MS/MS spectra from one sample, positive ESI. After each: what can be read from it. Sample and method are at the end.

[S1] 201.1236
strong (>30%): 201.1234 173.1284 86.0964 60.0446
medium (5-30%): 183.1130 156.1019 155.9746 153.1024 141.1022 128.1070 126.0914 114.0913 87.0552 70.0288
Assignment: Fragment formulas: 173.1284 C8H17N2O2+, 156.1019 C8H14NO2+, 153.1024 C8H13N2O+, 128.1070 C7H14NO+, 86.0964 C5H12N+, 60.0446 C2H6NO+. The ion is C9H17N2O3+. Likely class: Carboxylic acids and derivatives. May be an in-source fragment. Estimated probability 1.00. RT = 128 s

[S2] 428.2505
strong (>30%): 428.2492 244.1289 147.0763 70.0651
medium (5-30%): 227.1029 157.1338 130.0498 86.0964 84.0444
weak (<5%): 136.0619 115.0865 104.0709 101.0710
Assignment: Fragments: 244.1289 C10H18N3O4+, 147.0763 C5H11N2O3+, 86.0964 C5H12N+, 70.0651 C4H8N+. Likely formula C19H33N5O6 ([M+H]+, ion C19H34N5O6+). Likely class: Polypeptides. Estimated probability 1.00. RT = 130 s.
Ranked candidates for C19H33N5O6 [M+H]+: CCC(C)C(NC(=O)C(C)N)C(=O)N1CCCC1C(=O)NC(CCC(N)=O)C(=O)O (in silico): 0.10; CC(C)CC(NC(=O)C(C)N)C(=O)N1CCCC1C(=O)NC(CCC(N)=O)C(=O)O (in silico): 0.07; other: 0.83

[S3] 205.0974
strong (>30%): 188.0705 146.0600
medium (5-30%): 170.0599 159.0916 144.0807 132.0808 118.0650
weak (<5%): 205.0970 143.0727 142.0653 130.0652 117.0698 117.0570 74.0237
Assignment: Fragments: 188.0705 C11H10NO2+, 146.0600 C9H8NO+, 118.0650 C8H8N+. C11H12N2O2, seen as [M+H]+. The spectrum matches Tryptophan, NC(Cc1c[nH]c2ccccc12)C(=O)O (MSI level 2). The spectrum does not separate it from O=C(O)CNCc1c[nH]c2ccccc12. RT = 130 s

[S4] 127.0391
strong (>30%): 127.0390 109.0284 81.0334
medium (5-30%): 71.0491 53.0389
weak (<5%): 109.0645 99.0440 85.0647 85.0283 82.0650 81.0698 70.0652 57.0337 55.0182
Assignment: Main product ions: 109.0284 C6H5O2+, 81.0334 C5H5O+, 71.0491 C4H7O+, 53.0389 C4H5+. The ion is C6H7O3+. Likely class: Phenols. Estimated probability 1.00. RT = 131 s

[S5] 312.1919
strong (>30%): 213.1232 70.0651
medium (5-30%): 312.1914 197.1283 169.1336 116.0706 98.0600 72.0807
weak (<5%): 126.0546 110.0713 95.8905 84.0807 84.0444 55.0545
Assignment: Characteristic ions: 70.0651 pyrrolinium (proline/pyrrolidine immonium). [M+H]+, C15H25N3O4, C1CCC(C(=O)O)N1C(=O)C1CCCN1C(=O)C(N)C(C)C, Val-pro-pro [level 2]. Belongs to Organic Polymers / Polypeptides. RT = 131 s

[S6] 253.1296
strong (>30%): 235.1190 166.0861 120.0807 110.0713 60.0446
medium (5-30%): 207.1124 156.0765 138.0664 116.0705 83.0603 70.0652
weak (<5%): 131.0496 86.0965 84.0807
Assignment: The ion is C11H17N4O3+. Another ion of the same compound would help confirm this. Estimated probability 0.97. RT = 131 s

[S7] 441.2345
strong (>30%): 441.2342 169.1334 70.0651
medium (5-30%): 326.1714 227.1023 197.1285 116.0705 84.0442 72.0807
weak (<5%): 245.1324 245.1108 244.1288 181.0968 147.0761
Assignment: Likely formula C20H32N4O7 ([M+H]+, ion C20H33N4O7+). Likely class: Polypeptides. Estimated probability 0.99. RT = 131 s.
Ranked candidates for C20H32N4O7 [M+H]+: CC(C)C(NC(=O)C1CCCN1)C(=O)NC(CCC(=O)O)C(=O)N1CCCC1C(=O)O (in silico): 0.22; other: 0.78

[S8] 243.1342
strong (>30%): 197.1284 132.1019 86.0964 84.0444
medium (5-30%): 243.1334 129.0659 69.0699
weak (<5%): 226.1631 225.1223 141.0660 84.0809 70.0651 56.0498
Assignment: Fragment formulas: 197.1284 C10H17N2O2+, 132.1019 C6H14NO2+, 129.0659 C5H9N2O2+, 86.0964 C5H12N+, 84.0444 C4H6NO+, 69.0699 C5H9+. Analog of Pyroglutamylvaline (CC(C)C(NC(=O)C1CCC(=O)N1)C(=O)O); mass difference +14.0157, +CH2. Ion C11H19N2O4+, neutral C11H18N2O4. Most simply one more CH2 (methylated form or homolog), position undetermined. Treat the relationship as a lead only. RT = 132 s

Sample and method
Sample origin: Pseudomonas aeruginosa
Instrument: Q Exactive
Study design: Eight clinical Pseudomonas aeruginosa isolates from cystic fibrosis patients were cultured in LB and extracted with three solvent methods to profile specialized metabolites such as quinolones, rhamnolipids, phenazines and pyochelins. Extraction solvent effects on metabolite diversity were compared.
Medium: Lysogeny Broth (LB)
Extract: ethanol
Health: cystic fibrosis clinical isolate
Strain: isolate VVP10
Material: culture
Title: P aeruginosa specialized metabolome
Keywords: cystic fibrosis, pseudomonas
